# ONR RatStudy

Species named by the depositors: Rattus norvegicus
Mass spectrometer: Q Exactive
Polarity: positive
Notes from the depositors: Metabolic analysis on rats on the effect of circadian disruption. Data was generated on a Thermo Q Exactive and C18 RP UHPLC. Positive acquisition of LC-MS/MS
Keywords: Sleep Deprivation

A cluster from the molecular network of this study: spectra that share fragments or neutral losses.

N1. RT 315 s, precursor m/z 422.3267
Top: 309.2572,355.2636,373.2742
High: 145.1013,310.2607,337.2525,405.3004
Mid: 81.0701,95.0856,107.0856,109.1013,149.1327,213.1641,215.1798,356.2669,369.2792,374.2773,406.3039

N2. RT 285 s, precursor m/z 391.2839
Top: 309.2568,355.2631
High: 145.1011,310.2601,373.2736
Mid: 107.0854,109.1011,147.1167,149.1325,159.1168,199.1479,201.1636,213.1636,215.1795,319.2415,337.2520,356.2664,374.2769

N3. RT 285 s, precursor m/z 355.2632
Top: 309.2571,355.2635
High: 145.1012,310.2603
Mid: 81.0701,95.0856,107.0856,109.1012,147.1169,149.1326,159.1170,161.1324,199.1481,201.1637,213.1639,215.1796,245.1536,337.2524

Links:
N1 = N2 +CH5N (31.0428)
N2 = N3 +H4O2 (36.0207)

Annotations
N2: 12-Ketolithocholic acid, C24H38O4, [M+H]+, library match (level 2). SMILES CC(CCC(=O)O)C1CCC2C3CCC4CC(O)CCC4(C)C3CC(=O)C12C
N1: The ion is C25H44NO4+. Class: Steroids and steroid derivatives. Confidence 1.00.
N3: The ion is C24H35O2+. Class: Steroids and steroid derivatives.
